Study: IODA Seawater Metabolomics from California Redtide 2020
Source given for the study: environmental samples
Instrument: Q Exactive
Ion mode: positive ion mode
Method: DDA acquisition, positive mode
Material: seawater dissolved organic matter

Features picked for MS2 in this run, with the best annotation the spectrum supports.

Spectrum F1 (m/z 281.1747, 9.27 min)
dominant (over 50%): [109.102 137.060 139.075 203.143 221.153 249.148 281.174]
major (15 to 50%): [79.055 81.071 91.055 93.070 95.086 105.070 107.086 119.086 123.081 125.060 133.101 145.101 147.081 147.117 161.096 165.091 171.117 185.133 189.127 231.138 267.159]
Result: Main product ions: 249.148 C15H21O3+, 221.153 C14H21O2+, 203.143 C14H19O+, 137.060 C8H9O2+. Ion formula C16H25O4+; adduct and structure open.

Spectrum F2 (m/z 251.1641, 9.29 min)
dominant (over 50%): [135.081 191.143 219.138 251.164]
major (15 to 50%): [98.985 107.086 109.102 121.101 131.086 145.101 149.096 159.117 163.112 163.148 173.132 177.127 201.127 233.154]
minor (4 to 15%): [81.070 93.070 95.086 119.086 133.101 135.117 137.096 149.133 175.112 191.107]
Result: C15H23O3+; most likely C15H22O3 as [M+H]+. No structure assigned.

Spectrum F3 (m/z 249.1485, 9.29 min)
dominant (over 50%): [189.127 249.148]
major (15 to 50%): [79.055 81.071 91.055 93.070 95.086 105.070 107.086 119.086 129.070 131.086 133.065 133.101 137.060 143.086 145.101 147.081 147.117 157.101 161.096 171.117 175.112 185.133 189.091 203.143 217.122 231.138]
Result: Ion formula C15H21O3+; adduct and structure open.

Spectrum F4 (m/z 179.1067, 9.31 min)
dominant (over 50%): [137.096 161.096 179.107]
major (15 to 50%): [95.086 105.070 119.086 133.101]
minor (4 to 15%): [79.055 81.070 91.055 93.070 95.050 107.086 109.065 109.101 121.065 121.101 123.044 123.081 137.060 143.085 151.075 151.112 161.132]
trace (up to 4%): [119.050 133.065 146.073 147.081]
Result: Fragment formulas: 161.096 C11H13O+, 137.096 C9H13O+, 119.086 C9H11+, 105.070 C8H9+, 95.086 C7H11+, 91.055 C7H7+. Ion formula C11H15O2+; adduct and structure open. Likely class: Organooxygen compounds.

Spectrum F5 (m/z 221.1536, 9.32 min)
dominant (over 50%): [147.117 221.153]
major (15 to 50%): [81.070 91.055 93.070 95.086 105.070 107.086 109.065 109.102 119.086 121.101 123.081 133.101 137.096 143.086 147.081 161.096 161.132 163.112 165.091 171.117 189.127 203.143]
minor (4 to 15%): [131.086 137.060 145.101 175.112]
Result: Peaks explained: 163.112 C11H15O+, 147.117 C11H15+, 109.065 C7H9O+. Ion formula C14H21O2+; adduct and structure open.

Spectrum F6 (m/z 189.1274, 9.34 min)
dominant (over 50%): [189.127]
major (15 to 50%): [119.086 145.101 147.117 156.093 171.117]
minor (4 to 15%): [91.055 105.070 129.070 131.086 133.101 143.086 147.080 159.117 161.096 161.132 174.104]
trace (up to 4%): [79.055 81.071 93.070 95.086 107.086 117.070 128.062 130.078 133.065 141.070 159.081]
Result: Ion formula C13H17O+; adduct and structure open.

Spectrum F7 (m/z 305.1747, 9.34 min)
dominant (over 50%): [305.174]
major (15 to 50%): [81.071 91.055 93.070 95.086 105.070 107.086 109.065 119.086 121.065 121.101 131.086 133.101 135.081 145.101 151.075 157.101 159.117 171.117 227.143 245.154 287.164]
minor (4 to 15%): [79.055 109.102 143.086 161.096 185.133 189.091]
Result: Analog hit: parthenolide | C=C1C(=O)OC2C1CCC(C)=CCCC1(C)OC21 | [M+H]+ | delta +56.0262 | +C3H4O. Ion C18H25O4+, neutral C18H24O4. The scaffold is a hypothesis.

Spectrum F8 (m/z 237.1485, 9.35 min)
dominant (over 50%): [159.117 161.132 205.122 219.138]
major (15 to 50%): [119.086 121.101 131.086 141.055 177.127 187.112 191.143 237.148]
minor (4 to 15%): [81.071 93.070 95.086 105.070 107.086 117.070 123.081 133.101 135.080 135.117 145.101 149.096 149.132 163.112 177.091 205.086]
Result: C14H21O3+; most likely C14H20O3 as [M+H]+. No structure assigned.

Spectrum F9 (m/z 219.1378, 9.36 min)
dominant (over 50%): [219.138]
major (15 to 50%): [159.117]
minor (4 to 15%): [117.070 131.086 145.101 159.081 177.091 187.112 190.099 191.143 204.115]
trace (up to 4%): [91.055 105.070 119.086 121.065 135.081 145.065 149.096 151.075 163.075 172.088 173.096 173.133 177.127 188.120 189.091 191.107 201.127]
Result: Ion formula C14H19O2+; adduct and structure open.

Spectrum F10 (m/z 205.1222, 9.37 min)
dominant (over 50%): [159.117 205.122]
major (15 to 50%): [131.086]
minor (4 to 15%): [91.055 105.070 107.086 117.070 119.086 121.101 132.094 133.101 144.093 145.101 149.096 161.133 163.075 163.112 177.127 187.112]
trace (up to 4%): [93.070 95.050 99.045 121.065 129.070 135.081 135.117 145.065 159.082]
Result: Main product ions: 187.112 C13H15O+, 177.127 C12H17O+, 159.117 C12H15+. Ion formula C13H17O2+; adduct and structure open.

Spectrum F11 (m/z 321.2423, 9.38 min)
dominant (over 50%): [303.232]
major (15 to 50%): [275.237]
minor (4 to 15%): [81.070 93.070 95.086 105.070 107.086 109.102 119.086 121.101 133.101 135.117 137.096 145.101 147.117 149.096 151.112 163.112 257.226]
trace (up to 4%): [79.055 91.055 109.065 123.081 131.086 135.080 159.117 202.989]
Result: C20H33O3+; most likely C20H32O3 as [M+H]+. No structure assigned.
Possible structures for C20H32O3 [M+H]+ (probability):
  12,15-Epoxy-13,14-dimethyloctadeca-12,14,16-trienoic acid, CC=Cc1oc(CCCCCCCCCCC(=O)O)c(C)c1C 0.37
  6-Oxocativic acid, CC1=CC(=O)C2C(C)(C)CCCC2(C)C1CCC(C)CC(=O)O 0.06
  other 0.57

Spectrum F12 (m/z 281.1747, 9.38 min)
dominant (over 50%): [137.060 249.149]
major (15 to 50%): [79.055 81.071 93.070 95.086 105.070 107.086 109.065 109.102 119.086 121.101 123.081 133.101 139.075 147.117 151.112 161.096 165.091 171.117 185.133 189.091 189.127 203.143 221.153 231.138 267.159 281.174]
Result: Ion formula C16H25O4+; adduct and structure open.

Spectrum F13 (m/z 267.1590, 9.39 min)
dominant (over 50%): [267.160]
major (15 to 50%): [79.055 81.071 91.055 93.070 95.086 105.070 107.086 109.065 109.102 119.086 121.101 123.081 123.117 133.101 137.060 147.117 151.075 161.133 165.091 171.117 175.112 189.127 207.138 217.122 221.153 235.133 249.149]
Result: Ion formula C15H23O4+; adduct and structure open.

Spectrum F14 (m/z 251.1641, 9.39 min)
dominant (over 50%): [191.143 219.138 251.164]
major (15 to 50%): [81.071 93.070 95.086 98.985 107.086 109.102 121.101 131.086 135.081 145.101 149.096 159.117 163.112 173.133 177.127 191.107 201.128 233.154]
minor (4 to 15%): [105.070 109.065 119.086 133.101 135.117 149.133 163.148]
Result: C15H23O3+; most likely C15H22O3 as [M+H]+. No structure assigned.

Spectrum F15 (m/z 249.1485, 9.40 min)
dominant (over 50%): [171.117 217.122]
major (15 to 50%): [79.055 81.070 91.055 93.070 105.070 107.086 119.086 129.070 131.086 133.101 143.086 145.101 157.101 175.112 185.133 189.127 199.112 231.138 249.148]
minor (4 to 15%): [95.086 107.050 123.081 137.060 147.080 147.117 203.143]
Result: Ion formula C15H21O3+; adduct and structure open.

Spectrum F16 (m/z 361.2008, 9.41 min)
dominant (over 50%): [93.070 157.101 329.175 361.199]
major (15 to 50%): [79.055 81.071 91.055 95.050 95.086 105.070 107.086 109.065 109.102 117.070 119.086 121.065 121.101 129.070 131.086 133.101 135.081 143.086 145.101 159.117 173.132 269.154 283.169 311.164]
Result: Peaks explained: 157.101 C12H13+, 119.086 C9H11+, 109.065 C7H9O+, 95.086 C7H11+, 93.070 C7H9+, 81.071 C6H9+. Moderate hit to Cortisone, CC12CCC(=O)C=C1CCC1C2C(=O)CC2(C)C1CCC2(O)C(=O)CO; C21H28O5 as [M+H]+. The formula is firmer than the structure.

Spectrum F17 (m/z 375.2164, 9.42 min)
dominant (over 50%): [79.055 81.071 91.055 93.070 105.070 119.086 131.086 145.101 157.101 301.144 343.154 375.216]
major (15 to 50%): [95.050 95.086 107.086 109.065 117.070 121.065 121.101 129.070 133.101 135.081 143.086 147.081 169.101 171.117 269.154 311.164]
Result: Peaks explained: 301.144 C18H21O4+, 119.086 C9H11+, 105.070 C8H9+, 93.070 C7H9+, 91.055 C7H7+, 81.071 C6H9+. Ion formula C22H31O5+; adduct and structure open.

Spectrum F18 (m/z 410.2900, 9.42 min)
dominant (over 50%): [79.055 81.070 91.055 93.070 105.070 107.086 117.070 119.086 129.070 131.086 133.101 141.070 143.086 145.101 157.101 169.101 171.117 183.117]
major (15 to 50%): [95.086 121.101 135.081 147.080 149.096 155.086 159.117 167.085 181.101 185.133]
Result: Ion formula C23H40NO5+; adduct and structure open.

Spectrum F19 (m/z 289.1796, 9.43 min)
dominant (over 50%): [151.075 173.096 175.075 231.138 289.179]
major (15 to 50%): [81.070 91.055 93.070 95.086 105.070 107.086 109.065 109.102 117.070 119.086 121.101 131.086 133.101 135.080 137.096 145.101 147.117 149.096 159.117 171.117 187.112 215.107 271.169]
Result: Ion formula C18H25O3+; adduct and structure open.

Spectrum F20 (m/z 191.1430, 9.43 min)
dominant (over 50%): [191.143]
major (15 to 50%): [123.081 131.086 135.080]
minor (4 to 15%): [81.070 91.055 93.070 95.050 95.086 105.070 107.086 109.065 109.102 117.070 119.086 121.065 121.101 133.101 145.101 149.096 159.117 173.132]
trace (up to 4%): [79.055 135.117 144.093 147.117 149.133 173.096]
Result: Assigned ions: 173.132 C13H17+, 159.117 C12H15+. Ion formula C13H19O+; adduct and structure open.

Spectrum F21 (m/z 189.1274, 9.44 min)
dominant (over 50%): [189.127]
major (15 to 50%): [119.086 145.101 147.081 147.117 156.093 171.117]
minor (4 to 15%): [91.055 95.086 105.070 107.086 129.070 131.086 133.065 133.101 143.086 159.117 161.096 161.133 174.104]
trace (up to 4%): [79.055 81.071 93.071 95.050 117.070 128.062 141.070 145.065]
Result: Fragment formulas: 171.117 C13H15+, 119.086 C9H11+. Ion formula C13H17O+; adduct and structure open.

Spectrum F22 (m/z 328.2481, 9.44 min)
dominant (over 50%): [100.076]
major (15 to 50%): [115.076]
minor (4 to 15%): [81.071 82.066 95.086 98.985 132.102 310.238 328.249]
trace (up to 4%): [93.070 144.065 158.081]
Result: Ion formula C18H34NO4+; adduct and structure open.
